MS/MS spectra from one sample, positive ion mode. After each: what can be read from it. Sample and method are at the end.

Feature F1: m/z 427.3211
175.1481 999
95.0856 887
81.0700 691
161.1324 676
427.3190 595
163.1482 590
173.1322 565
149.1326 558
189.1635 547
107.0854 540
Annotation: Level 4: C28H43O3+. RT = 261 s.
Fragment ions: 427.3190: C28H43O3+ (precursor); 189.1635: C14H21+; 175.1481: C13H19+; 173.1322: C13H17+; 163.1482: C12H19+; 161.1324: C12H17+; 149.1326: C11H17+; 107.0854: C8H11+; 95.0856: C7H11+; 81.0700: C6H9+

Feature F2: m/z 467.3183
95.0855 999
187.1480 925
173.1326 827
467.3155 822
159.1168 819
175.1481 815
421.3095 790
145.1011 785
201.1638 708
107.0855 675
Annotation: The ion is C30H43O4+. Estimated probability 1.00. RT = 263 s.
Fragment ions: 467.3155: C30H43O4+ (precursor); 421.3095: C29H41O2+ loss of CH2O2; 201.1638: C15H21+; 187.1480: C14H19+; 175.1481: C13H19+; 173.1326: C13H17+; 159.1168: C12H15+; 145.1011: C11H13+; 107.0855: C8H11+; 95.0855: C7H11+

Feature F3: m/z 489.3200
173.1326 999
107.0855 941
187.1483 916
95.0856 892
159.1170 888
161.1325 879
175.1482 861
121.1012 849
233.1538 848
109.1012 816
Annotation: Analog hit: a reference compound | CC1CCC2(C(=O)O)CCC3(C)C(=CCC4C5(C)C(O)C(O)C(O)C(C)(C)C5CCC43C)C2C1(C)O | [M+H]+ | delta -16.0313 | -CH4. Ion C29H45O6+, neutral C29H44O6. Treat the relationship as a lead only. RT = 266 s.
Fragment ions: 187.1483: C14H19+; 175.1482: C13H19+; 173.1326: C13H17+; 161.1325: C12H17+; 159.1170: C12H15+; 107.0855: C8H11+; 95.0856: C7H11+

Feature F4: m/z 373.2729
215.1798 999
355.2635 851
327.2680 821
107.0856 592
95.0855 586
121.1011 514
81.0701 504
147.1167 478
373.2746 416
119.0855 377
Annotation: Best ion formula, uncertain: C24H37O3+. Estimated probability 0.80. RT = 267 s.
Fragment ions: 373.2746: C24H37O3+ (precursor); 355.2635: C24H35O2+ loss of H2O; 327.2680: C23H35O+ loss of CH2O2; 215.1798: C16H23+; 147.1167: C11H15+; 119.0855: C9H11+; 107.0856: C8H11+; 95.0855: C7H11+; 81.0701: C6H9+

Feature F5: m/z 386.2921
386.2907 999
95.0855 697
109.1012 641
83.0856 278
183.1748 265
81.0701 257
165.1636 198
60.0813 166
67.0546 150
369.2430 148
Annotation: The ion is C21H40NO5+. Estimated probability 1.00. RT = 267 s.
Fragment ions: 386.2907: C21H40NO5+ (precursor); 183.1748: C12H23O+; 165.1636: C12H21+; 109.1012: C8H13+; 95.0855: C7H11+; 83.0856: C6H11+; 81.0701: C6H9+; 67.0546: C5H7+; 60.0813: C3H10N+

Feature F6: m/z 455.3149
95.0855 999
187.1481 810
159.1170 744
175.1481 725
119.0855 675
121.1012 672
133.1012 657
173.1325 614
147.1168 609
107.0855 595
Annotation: The ion is C29H43O4+. Estimated probability 1.00. RT = 280 s.
Fragment ions: 187.1481: C14H19+; 175.1481: C13H19+; 173.1325: C13H17+; 159.1170: C12H15+; 147.1168: C11H15+; 133.1012: C10H13+; 119.0855: C9H11+; 107.0855: C8H11+; 95.0855: C7H11+

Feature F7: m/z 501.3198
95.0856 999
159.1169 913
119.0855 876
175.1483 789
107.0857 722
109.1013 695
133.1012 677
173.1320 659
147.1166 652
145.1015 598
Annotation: Level 3: related to the [M+H]+ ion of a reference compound, CC1(C(=O)O)CCC2(C)CCC3(C)C(=C2C1)CC(=O)C1C2(C)CCC(=O)C(C)(C)C2CCC13C, with +O2 (+31.9898 Da). So [M+H]+ of C30H44O6. Treat the relationship as a lead only. RT = 284 s.
Fragment ions: 175.1483: C13H19+; 173.1320: C13H17+; 159.1169: C12H15+; 147.1166: C11H15+; 145.1015: C11H13+; 133.1012: C10H13+; 119.0855: C9H11+; 109.1013: C8H13+; 107.0857: C8H11+; 95.0856: C7H11+

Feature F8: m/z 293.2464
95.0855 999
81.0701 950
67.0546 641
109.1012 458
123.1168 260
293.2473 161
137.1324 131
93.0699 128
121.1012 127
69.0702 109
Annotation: The ion is C19H33O2+. Estimated probability 1.00. RT = 288 s.
Fragment ions: 293.2473: C19H33O2+ (precursor); 137.1324: C10H17+; 123.1168: C9H15+; 109.1012: C8H13+; 95.0855: C7H11+; 93.0699: C7H9+; 81.0701: C6H9+; 69.0702: C5H9+; 67.0546: C5H7+

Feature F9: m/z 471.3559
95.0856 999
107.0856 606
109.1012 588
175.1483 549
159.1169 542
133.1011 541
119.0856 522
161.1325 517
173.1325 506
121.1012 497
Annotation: Precursor ion composition C29H47N2O3+; no structure assigned. RT = 288 s.
Fragment ions: 175.1483: C13H19+; 173.1325: C13H17+; 161.1325: C12H17+; 159.1169: C12H15+; 133.1011: C10H13+; 119.0856: C9H11+; 109.1012: C8H13+; 107.0856: C8H11+; 95.0856: C7H11+

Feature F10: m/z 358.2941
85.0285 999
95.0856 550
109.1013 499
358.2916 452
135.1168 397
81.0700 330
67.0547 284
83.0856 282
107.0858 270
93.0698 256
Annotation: The ion is C20H40NO4+. Likely class: Fatty Acyls. Estimated probability 0.98. RT = 294 s.
Fragment ions: 358.2916: C20H40NO4+ (precursor); 135.1168: C10H15+; 109.1013: C8H13+; 107.0858: C8H11+; 95.0856: C7H11+; 93.0698: C7H9+; 85.0285: C4H5O2+; 83.0856: C6H11+; 81.0700: C6H9+; 67.0547: C5H7+

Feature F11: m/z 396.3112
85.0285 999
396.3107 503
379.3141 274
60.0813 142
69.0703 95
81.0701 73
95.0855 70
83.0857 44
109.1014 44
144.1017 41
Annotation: The ion is C23H42NO4+. Likely class: Fatty Acyls. Estimated probability 1.00. RT = 299 s.
Fragment ions: 396.3107: C23H42NO4+ (precursor); 144.1017: C7H14NO2+; 109.1014: C8H13+; 95.0855: C7H11+; 85.0285: C4H5O2+; 83.0857: C6H11+; 81.0701: C6H9+; 69.0703: C5H9+; 60.0813: C3H10N+

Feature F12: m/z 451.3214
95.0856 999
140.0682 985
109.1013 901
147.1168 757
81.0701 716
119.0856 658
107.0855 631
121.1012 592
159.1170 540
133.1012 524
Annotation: The ion is C30H43O3+. Estimated probability 1.00. RT = 302 s.
Fragment ions: 159.1170: C12H15+; 147.1168: C11H15+; 133.1012: C10H13+; 119.0856: C9H11+; 109.1013: C8H13+; 107.0855: C8H11+; 95.0856: C7H11+; 81.0701: C6H9+

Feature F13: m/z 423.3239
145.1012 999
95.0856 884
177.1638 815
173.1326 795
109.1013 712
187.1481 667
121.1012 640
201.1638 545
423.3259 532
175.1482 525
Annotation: The ion is C29H43O2+. Estimated probability 1.00. RT = 303 s.
Fragment ions: 423.3259: C29H43O2+ (precursor); 201.1638: C15H21+; 187.1481: C14H19+; 177.1638: C13H21+; 175.1482: C13H19+; 173.1326: C13H17+; 145.1012: C11H13+; 109.1013: C8H13+; 95.0856: C7H11+

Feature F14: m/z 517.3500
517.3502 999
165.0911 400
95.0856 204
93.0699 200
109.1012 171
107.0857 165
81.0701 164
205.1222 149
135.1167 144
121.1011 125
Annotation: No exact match. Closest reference: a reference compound, CC(C(O)C=CC(C)(C)O)C1CCC2(C)C3C(=O)C=C4C(CCC(O)C4(C)C)C3(C)CCC12C ([M+H]+ 473.3625), shifted by +43.9898 (+CO2). Ion C31H49O6+, neutral C31H48O6. The formula is firmer than the structure. RT = 304 s.
Fragment ions: 517.3502: C31H49O6+ (precursor); 205.1222: C13H17O2+; 165.0911: C10H13O2+; 135.1167: C10H15+; 109.1012: C8H13+; 107.0857: C8H11+; 95.0856: C7H11+; 93.0699: C7H9+; 81.0701: C6H9+

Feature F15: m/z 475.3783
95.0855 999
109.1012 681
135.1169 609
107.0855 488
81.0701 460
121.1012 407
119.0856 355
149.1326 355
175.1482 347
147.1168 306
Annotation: The ion is C30H51O4+. Likely class: Prenol lipids. Estimated probability 1.00. RT = 308 s.
Fragment ions: 175.1482: C13H19+; 149.1326: C11H17+; 147.1168: C11H15+; 135.1169: C10H15+; 119.0856: C9H11+; 109.1012: C8H13+; 107.0855: C8H11+; 95.0855: C7H11+; 81.0701: C6H9+

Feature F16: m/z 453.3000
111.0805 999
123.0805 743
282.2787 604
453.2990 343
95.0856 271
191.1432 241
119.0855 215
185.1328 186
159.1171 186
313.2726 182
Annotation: The ion is C29H41O4+. Estimated probability 0.96. RT = 308 s.
Fragment ions: 453.2990: C29H41O4+ (precursor); 191.1432: C13H19O+; 185.1328: C14H17+; 159.1171: C12H15+; 123.0805: C8H11O+; 119.0855: C9H11+; 111.0805: C7H11O+; 95.0856: C7H11+

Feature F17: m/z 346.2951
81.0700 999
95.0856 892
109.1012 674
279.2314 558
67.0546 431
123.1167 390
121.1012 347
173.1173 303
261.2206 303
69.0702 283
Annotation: Ion C19H40NO4+, likely [M+NH4]+ of C19H36O4; structure open. Estimated probability 0.93. RT = 311 s.
Fragment ions: 279.2314: C18H31O2+ loss of CH9NO2; 261.2206: C18H29O+ loss of CH11NO3; 173.1173: C9H17O3+; 123.1167: C9H15+; 109.1012: C8H13+; 95.0856: C7H11+; 81.0700: C6H9+; 69.0702: C5H9+; 67.0546: C5H7+

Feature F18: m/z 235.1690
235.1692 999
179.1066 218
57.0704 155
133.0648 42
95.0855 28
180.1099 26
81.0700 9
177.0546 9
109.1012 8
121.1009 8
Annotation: The ion is C15H23O2+. May be an in-source fragment. Estimated probability 1.00. RT = 313 s.
Fragment ions: 235.1692: C15H23O2+ (precursor); 179.1066: C11H15O2+ loss of C4H8; 133.0648: C9H9O+; 95.0855: C7H11+; 81.0700: C6H9+; 57.0704: C4H9+

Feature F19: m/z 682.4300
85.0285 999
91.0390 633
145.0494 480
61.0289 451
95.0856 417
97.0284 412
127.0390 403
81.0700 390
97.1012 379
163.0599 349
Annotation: Ion C33H64NO13+, likely [M+NH4]+ of C33H60O13; structure open. Estimated probability 0.90. RT = 319 s.
Fragment ions: 163.0599: C6H11O5+; 145.0494: C6H9O4+; 127.0390: C6H7O3+; 97.1012: C7H13+; 97.0284: C5H5O2+; 95.0856: C7H11+; 91.0390: C3H7O3+; 85.0285: C4H5O2+; 81.0700: C6H9+; 61.0289: C2H5O2+

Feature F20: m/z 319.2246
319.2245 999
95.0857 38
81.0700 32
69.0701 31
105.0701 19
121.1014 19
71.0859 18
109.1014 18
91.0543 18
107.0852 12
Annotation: The ion is C18H32NaO3+. Another ion of the same compound would help confirm this. Estimated probability 0.98. RT = 321 s.
Fragment ions: 319.2245: C18H32NaO3+ (precursor); 109.1014: C8H13+; 107.0852: C8H11+; 105.0701: C8H9+; 95.0857: C7H11+; 91.0543: C7H7+; 81.0700: C6H9+; 71.0859: C5H11+; 69.0701: C5H9+

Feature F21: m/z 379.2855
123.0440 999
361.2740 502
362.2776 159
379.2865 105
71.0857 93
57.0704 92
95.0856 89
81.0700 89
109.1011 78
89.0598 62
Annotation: The ion is C23H39O4+. Estimated probability 0.99. RT = 321 s.
Fragment ions: 379.2865: C23H39O4+ (precursor); 361.2740: C23H37O3+ loss of H2O; 123.0440: C7H7O2+; 109.1011: C8H13+; 95.0856: C7H11+; 81.0700: C6H9+; 71.0857: C5H11+; 57.0704: C4H9+

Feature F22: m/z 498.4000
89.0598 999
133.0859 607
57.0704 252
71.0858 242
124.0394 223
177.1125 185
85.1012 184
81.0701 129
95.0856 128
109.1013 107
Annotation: The ion is C25H56NO8+. Estimated probability 0.99. RT = 321 s.
Fragment ions: 177.1125: C8H17O4+; 133.0859: C6H13O3+; 109.1013: C8H13+; 95.0856: C7H11+; 89.0598: C4H9O2+; 85.1012: C6H13+; 81.0701: C6H9+; 71.0858: C5H11+; 57.0704: C4H9+

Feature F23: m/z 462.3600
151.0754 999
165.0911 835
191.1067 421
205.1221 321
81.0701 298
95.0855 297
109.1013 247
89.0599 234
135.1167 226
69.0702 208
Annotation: Ion C28H48NO4+, likely [M+NH4]+ of C28H44O4; structure open. Likely class: Prenol lipids. Estimated probability 0.93. RT = 324 s.
Fragment ions: 205.1221: C13H17O2+; 191.1067: C12H15O2+; 165.0911: C10H13O2+; 151.0754: C9H11O2+; 135.1167: C10H15+; 109.1013: C8H13+; 95.0855: C7H11+; 81.0701: C6H9+; 69.0702: C5H9+

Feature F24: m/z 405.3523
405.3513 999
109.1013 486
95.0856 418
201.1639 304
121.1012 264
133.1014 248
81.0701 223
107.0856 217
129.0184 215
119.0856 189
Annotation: The ion is C30H45+. Estimated probability 0.98. RT = 328 s.
Structure candidates for C30H48O2 [M+H-2H2O]+, most likely first: 11% Ganodermadiol, CC(=CCCC(C)C1CCC2(C)C3=CCC4C(C)(CCC(O)C4(C)C)C3=CCC12C)CO; 89% other
Fragment ions: 405.3513: C30H45+ (precursor); 201.1639: C15H21+; 133.1014: C10H13+; 119.0856: C9H11+; 109.1013: C8H13+; 107.0856: C8H11+; 95.0856: C7H11+; 81.0701: C6H9+

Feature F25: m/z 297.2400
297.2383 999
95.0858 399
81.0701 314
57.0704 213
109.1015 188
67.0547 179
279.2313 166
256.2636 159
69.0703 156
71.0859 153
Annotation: No annotation. RT = 331 s

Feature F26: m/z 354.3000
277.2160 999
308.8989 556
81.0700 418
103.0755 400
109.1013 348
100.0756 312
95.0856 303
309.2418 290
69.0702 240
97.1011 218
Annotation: The ion is C21H40NO3+. Estimated probability 0.92. RT = 334 s.
Fragment ions: 309.2418: C19H33O3+ loss of C2H7N; 277.2160: C18H29O2+ loss of C3H11NO; 109.1013: C8H13+; 103.0755: C5H11O2+; 100.0756: C5H10NO+; 97.1011: C7H13+; 95.0856: C7H11+; 81.0700: C6H9+; 69.0702: C5H9+

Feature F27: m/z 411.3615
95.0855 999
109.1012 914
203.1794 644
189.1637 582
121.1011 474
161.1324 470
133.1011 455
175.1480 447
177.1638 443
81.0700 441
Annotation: Level 3: related to the [M+H-H2O]+ ion of Beta-Boswellic acid, CC1CCC2(C)CCC3(C)C(=CCC4C5(C)CCC(O)C(C)(C(=O)O)C5CCC43C)C2C1C, with -CO (-27.9949 Da). That gives C29H47O+. Treat the relationship as a lead only. RT = 344 s.
Fragment ions: 203.1794: C15H23+; 189.1637: C14H21+; 177.1638: C13H21+; 175.1480: C13H19+; 161.1324: C12H17+; 133.1011: C10H13+; 109.1012: C8H13+; 95.0855: C7H11+; 81.0700: C6H9+

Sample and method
Organism: Mus musculus
Acquired on: Q Exactive
Preparation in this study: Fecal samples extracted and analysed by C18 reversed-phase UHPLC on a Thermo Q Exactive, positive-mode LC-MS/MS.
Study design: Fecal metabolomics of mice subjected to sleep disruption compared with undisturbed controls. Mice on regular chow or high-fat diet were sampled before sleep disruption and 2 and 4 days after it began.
Method: C18 RP UHPLC, Q Exactive, positive mode
Latitude and longitude as deposited: 42.06 N, 87.67 W
Time: before sleep disruption
Strain: C57BL/6N
Medium: regular chow diet
Material: feces
Treatment: sleep disruption
Title: ONR MouseStudy
Accession: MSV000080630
